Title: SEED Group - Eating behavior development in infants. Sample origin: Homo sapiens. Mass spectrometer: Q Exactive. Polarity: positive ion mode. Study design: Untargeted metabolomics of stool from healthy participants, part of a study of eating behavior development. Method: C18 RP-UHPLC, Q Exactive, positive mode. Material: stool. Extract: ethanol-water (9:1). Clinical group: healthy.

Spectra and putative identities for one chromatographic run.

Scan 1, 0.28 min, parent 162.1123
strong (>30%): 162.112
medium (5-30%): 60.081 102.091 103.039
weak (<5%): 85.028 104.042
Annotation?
The ion is C7H16NO3+.
Assigned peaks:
60.081 = C3H10N+
85.028 = C4H5O2+
102.091 = C5H12NO+
103.039 = C4H7O3+
162.112 = precursor

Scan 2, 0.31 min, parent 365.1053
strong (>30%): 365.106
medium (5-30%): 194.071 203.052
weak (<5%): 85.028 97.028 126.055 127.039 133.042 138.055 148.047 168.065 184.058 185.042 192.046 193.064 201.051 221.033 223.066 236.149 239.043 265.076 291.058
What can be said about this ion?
The ion is C12H22NaO11+.
Assigned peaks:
85.028 = C4H5O2+
97.028 = C5H5O2+
127.039 = C6H7O3+
185.042 = C6H10NaO5+
203.052 = C6H12NaO6+
365.106 = precursor

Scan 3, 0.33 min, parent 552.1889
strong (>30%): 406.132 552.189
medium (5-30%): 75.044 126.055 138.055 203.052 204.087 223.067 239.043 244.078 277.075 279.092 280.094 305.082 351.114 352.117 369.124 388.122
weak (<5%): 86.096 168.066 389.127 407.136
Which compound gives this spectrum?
Ion C20H35NNaO15+, likely [M+Na]+ of C20H35NO15; structure open.
Candidates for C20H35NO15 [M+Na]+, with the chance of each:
Glycan Le-X Trisaccharide, CC(=O)NC1C(O)OC(CO)C(OC2OC(CO)C(O)C(O)C2O)C1OC1OC(C)C(O)C(O)C1O 0.30
Glycan Le-A Trisaccharide, CC(=O)NC1C(O)OC(CO)C(OC2OC(C)C(O)C(O)C2O)C1OC1OC(CO)C(O)C(O)C1O 0.05
Lewis X Trisaccharide, CC(=O)NC(C=O)C(OC1OC(C)C(O)C(O)C1O)C(OC1OC(CO)C(O)C(O)C1O)C(O)CO 0.05
alpha-Fucp-(1->6)-[beta-Galp-(1->4)]-2-GlcpNAc, CC(=O)NC1C(O)OC(COC2OC(C)C(O)C(O)C2O)C(OC2OC(CO)C(O)C(O)C2O)C1O 0.04
something else 0.56
Assigned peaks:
75.044 = C3H7O2+
86.096 = C5H12N+
126.055 = C6H8NO2+
138.055 = C7H8NO2+
168.066 = C8H10NO3+
203.052 = C6H12NaO6+
204.087 = C8H14NO5+
244.078 = C8H15NNaO6+
277.075 = C7H17O11+
351.114 = C10H23O13+
388.122 = C14H23NNaO10+
406.132 = C14H25NNaO11+
552.189 = precursor

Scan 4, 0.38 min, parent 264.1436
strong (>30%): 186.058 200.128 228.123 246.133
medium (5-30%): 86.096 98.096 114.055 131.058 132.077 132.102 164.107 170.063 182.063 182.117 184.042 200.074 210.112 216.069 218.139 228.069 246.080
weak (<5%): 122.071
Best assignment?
Ion C11H22NO6+, likely [M+H]+ of C11H21NO6; structure open. Class: Carboxylic acids and derivatives.
Candidates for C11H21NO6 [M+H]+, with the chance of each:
CC(C)CC(NC(C=O)C(O)C(O)CO)C(=O)O (in silico) 0.07
CC(C)CC(NCC(=O)C(O)C(O)CO)C(=O)O 0.04
something else 0.89
Assigned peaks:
86.096 = C5H12N+
98.096 = C6H12N+
114.055 = C5H8NO2+
132.102 = C6H14NO2+
164.107 = C10H14NO+
182.117 = C10H16NO2+
200.128 = C10H18NO3+
210.112 = C11H16NO3+
218.139 = C10H20NO4+
228.123 = C11H18NO4+
246.133 = C11H20NO5+

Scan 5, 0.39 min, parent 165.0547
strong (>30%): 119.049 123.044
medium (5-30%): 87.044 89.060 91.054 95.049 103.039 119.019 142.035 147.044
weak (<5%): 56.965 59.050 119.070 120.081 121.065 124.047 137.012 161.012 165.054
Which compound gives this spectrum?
The ion is C9H9O3+.
Assigned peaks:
91.054 = C7H7+
95.049 = C6H7O+
119.049 = C8H7O+
123.044 = C7H7O2+
147.044 = C9H7O2+
165.054 = precursor

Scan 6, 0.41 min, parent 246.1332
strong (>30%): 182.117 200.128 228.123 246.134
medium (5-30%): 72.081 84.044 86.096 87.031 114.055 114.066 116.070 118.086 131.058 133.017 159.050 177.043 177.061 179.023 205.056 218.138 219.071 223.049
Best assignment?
The ion is C11H20NO5+. Class: Carboxylic acids and derivatives.
Assigned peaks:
72.081 = C4H10N+
84.044 = C4H6NO+
86.096 = C5H12N+
114.055 = C5H8NO2+
116.070 = C5H10NO2+
118.086 = C5H12NO2+
182.117 = C10H16NO2+
200.128 = C10H18NO3+
218.138 = C10H20NO4+
228.123 = C11H18NO4+
246.134 = precursor

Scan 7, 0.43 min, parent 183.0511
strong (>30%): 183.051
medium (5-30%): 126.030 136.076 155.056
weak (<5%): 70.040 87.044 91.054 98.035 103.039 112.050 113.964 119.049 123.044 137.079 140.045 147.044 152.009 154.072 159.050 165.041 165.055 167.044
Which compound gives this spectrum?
Ion C6H7N4O3+, likely [M+H]+ of C6H6N4O3; structure open.
Candidates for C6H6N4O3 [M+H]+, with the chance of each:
1-methyluric acid, Cn1c(=O)[nH]c2[nH]c(=O)[nH]c2c1=O 0.26
CN1C(=O)NC(=N)C(=NC=O)C1=O 0.04
something else 0.70
Assigned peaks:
87.044 = C4H7O2+
98.035 = C3H4N3O+
112.050 = C4H6N3O+
126.030 = C4H4N3O2+
140.045 = C5H6N3O2+
155.056 = C5H7N4O2+
165.041 = C6H5N4O2+
183.051 = precursor

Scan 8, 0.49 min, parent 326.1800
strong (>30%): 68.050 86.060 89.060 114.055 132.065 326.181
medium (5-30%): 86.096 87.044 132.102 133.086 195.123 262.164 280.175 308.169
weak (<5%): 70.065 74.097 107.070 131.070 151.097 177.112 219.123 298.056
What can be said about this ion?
Best ion formula, uncertain: C13H28NO8+.
Assigned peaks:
68.050 = C4H6N+
70.065 = C4H8N+
86.060 = C4H8NO+
86.096 = C5H12N+
87.044 = C4H7O2+
89.060 = C4H9O2+
114.055 = C5H8NO2+
131.070 = C6H11O3+
132.065 = C5H10NO3+
132.102 = C6H14NO2+
177.112 = C8H17O4+
195.123 = C8H19O5+
219.123 = C10H19O5+
262.164 = C12H24NO5+
280.175 = C12H26NO6+
308.169 = C13H26NO7+
326.181 = precursor

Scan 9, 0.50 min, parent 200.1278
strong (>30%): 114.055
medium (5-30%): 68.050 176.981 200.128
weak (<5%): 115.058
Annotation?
The ion is C10H18NO3+.
Assigned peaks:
68.050 = C4H6N+
114.055 = C5H8NO2+
200.128 = precursor

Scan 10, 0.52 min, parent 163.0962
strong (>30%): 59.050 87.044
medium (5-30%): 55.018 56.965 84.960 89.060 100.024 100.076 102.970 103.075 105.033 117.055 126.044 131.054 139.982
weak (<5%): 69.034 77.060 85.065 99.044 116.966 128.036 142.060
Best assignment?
Ion C7H15O4+, likely [M+H]+ of C7H14O4; structure open.
Candidates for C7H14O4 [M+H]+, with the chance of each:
[(2S)-2-hydroxypropyl] (3R)-3-hydroxybutanoate, CC(O)COC(=O)CC(C)O 0.10
CC(O)CC(=O)OCCCO (in silico) 0.07
something else 0.83
Assigned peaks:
55.018 = C3H3O+
59.050 = C3H7O+
77.060 = C3H9O2+
87.044 = C4H7O2+
89.060 = C4H9O2+
103.075 = C5H11O2+
117.055 = C5H9O3+

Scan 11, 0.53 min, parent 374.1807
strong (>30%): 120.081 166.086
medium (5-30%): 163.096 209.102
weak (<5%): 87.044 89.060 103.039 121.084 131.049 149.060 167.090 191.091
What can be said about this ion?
Best ion formula, uncertain: C17H28NO8+. This ion alone may not settle the call.
Assigned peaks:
103.039 = C4H7O3+
120.081 = C8H10N+
163.096 = C7H15O4+
166.086 = C9H12NO2+
209.102 = C8H17O6+

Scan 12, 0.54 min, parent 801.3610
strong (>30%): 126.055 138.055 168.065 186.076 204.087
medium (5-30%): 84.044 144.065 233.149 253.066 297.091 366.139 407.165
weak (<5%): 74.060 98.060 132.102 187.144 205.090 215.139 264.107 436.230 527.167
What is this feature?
The ion is C32H57N4O19+. Class: Organooxygen compounds.
Assigned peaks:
74.060 = C3H8NO+
84.044 = C4H6NO+
126.055 = C6H8NO2+
138.055 = C7H8NO2+
144.065 = C6H10NO3+
168.065 = C8H10NO3+
186.076 = C8H12NO4+
204.087 = C8H14NO5+
233.149 = C10H21N2O4+
297.091 = C21H13O2+
366.139 = C14H24NO10+

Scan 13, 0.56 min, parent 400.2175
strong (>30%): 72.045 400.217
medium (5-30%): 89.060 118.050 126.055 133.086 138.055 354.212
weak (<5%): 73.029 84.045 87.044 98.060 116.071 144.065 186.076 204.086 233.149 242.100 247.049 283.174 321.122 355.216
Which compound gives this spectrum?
Precursor ion composition C16H34NO10+; no structure assigned.
Assigned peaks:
73.029 = C3H5O2+
87.044 = C4H7O2+
89.060 = C4H9O2+
204.086 = C8H14NO5+
283.174 = C12H27O7+
354.212 = C15H32NO8+
400.217 = precursor

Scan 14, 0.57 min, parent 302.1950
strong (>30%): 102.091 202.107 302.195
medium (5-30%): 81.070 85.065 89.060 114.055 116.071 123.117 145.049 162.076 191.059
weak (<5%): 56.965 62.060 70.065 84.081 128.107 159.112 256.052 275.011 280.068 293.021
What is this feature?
Ion C15H28NO5+, likely [M+H]+ of C15H27NO5; structure open.
Candidates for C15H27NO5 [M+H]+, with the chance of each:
CC1(C)CC(O)CC(C)(C)N1CCOC(=O)CCC(=O)O 0.30
CC1(C)CC(OC(=O)CCC(=O)O)CC(C)(C)N1CCO 0.30
something else 0.40
Assigned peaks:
62.060 = C2H8NO+
70.065 = C4H8N+
81.070 = C6H9+
84.081 = C5H10N+
85.065 = C5H9O+
89.060 = C4H9O2+
102.091 = C5H12NO+
114.055 = C5H8NO2+
116.071 = C5H10NO2+
123.117 = C9H15+
128.107 = C7H14NO+
145.049 = C6H9O4+
162.076 = C6H12NO4+
202.107 = C9H16NO4+
302.195 = precursor

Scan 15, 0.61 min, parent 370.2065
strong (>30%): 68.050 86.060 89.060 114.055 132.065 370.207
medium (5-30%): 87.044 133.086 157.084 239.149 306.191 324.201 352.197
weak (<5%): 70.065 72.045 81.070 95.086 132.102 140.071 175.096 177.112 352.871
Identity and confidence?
Ion C15H32NO9+, likely [M+H]+ of C15H31NO9; structure open.
Assigned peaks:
68.050 = C4H6N+
70.065 = C4H8N+
72.045 = C3H6NO+
81.070 = C6H9+
86.060 = C4H8NO+
87.044 = C4H7O2+
89.060 = C4H9O2+
95.086 = C7H11+
114.055 = C5H8NO2+
132.065 = C5H10NO3+
132.102 = C6H14NO2+
175.096 = C8H15O4+
177.112 = C8H17O4+
239.149 = C10H23O6+
306.191 = C14H28NO6+
324.201 = C14H30NO7+
352.197 = C15H30NO8+
370.207 = precursor

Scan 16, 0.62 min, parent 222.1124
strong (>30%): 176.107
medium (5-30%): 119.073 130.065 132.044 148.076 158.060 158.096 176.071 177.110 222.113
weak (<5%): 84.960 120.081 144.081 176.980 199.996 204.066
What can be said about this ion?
Ion C12H16NO3+, likely [M+H]+ of C12H15NO3; structure open.
Candidates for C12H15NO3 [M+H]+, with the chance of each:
2-(2-oxopropylamino)-3-phenylpropanoic acid, CC(=O)CNC(Cc1ccccc1)C(=O)O 0.24
3-phenyl-2-(propanoylamino)propanoic acid, CCC(=O)NC(Cc1ccccc1)C(=O)O 0.03
something else 0.73
Assigned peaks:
130.065 = C9H8N+
132.044 = C8H6NO+
148.076 = C9H10NO+
158.060 = C10H8NO+
158.096 = C11H12N+
176.071 = C10H10NO2+
176.107 = C11H14NO+
222.113 = precursor

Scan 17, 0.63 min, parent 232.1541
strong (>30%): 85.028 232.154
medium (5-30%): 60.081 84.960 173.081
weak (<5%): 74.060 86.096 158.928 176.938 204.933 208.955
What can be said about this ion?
Lipid CAR 4:0 (C11H21NO4, [M+H]+), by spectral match.
Assigned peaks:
60.081 = C3H10N+
85.028 = C4H5O2+
173.081 = C8H13O4+
232.154 = precursor

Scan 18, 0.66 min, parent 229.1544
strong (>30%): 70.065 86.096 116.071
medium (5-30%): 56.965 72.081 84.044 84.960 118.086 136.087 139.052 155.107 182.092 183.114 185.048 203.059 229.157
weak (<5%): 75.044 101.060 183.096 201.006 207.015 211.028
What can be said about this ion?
Ion C11H21N2O3+, likely [M+H]+ of C11H20N2O3; structure open. Class: Carboxylic acids and derivatives.
Candidates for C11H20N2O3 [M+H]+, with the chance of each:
Leucylproline, CC(C)CC(N)C(=O)N1CCCC1C(=O)O 0.15
H-Ile-Pro-OH, CCC(C)C(N)C(=O)N1CCCC1C(=O)O 0.12
something else 0.73
Assigned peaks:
70.065 = C4H8N+
72.081 = C4H10N+
84.044 = C4H6NO+
86.096 = C5H12N+
101.060 = C5H9O2+
116.071 = C5H10NO2+
118.086 = C5H12NO2+
155.107 = C9H15O2+
229.157 = precursor

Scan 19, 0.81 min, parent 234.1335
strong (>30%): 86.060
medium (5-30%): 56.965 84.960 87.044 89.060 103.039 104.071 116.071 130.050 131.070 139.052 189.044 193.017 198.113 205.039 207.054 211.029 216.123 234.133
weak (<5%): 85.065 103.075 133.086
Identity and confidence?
Level 3: C10H19NO5 | [M+H]+ | Hopantenic acid or isomer | CC(C)(CO)C(O)C(=O)NCCCC(=O)O.
Assigned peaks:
85.065 = C5H9O+
86.060 = C4H8NO+
87.044 = C4H7O2+
103.075 = C5H11O2+
104.071 = C4H10NO2+
130.050 = C5H8NO3+
131.070 = C6H11O3+
198.113 = C10H16NO3+
216.123 = C10H18NO4+
234.133 = precursor

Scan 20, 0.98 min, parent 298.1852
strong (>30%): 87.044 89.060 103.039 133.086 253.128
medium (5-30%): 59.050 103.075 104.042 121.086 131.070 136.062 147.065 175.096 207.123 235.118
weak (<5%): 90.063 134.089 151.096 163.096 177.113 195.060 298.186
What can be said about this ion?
Ion C12H28NO7+, likely [M+NH4]+ of C12H24O7; structure open. Class: Carboxylic acids and derivatives.
Candidates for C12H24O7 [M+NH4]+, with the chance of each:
CCOC(=O)COCCOCCOCCOCCO 0.48
something else 0.52
Assigned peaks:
59.050 = C3H7O+
87.044 = C4H7O2+
89.060 = C4H9O2+
103.039 = C4H7O3+
103.075 = C5H11O2+
121.086 = C5H13O3+
131.070 = C6H11O3+
147.065 = C6H11O4+
207.123 = C9H19O5+
235.118 = C10H19O6+
253.128 = C10H21O7+
298.186 = precursor

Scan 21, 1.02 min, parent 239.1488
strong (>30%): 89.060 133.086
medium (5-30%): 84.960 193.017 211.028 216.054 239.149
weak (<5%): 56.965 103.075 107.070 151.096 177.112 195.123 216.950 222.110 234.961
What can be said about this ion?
The ion is C10H23O6+. Possibly formed in the source.
Assigned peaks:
89.060 = C4H9O2+
239.149 = precursor

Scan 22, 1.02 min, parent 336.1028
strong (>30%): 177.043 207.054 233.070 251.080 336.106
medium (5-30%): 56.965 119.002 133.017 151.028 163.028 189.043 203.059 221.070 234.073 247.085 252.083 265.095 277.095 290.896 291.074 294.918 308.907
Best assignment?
Unknown.

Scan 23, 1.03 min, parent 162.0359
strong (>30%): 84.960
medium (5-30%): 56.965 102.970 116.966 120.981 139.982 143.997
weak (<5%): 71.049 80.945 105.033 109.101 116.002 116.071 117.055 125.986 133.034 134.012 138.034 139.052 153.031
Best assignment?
Not annotated.

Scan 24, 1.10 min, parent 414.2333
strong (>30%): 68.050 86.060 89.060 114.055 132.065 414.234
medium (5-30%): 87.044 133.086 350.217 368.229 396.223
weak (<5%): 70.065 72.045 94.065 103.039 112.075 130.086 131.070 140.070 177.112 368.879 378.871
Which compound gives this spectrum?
Best ion formula, uncertain: C17H36NO10+.
Assigned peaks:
68.050 = C4H6N+
70.065 = C4H8N+
72.045 = C3H6NO+
86.060 = C4H8NO+
87.044 = C4H7O2+
89.060 = C4H9O2+
103.039 = C4H7O3+
114.055 = C5H8NO2+
131.070 = C6H11O3+
132.065 = C5H10NO3+
140.070 = C7H10NO2+
177.112 = C8H17O4+
350.217 = C16H32NO7+
368.229 = C16H34NO8+
396.223 = C17H34NO9+
414.234 = precursor

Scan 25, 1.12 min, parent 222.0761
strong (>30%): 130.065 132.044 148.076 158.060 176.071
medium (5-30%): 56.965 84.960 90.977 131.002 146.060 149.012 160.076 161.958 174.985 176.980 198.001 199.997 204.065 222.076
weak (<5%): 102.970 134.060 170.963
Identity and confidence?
Ion C11H12NO4+, likely [M+H]+ of C11H11NO4; structure open.
Assigned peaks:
130.065 = C9H8N+
132.044 = C8H6NO+
134.060 = C8H8NO+
146.060 = C9H8NO+
148.076 = C9H10NO+
158.060 = C10H8NO+
160.076 = C10H10NO+
176.071 = C10H10NO2+
204.065 = C11H10NO3+
222.076 = precursor
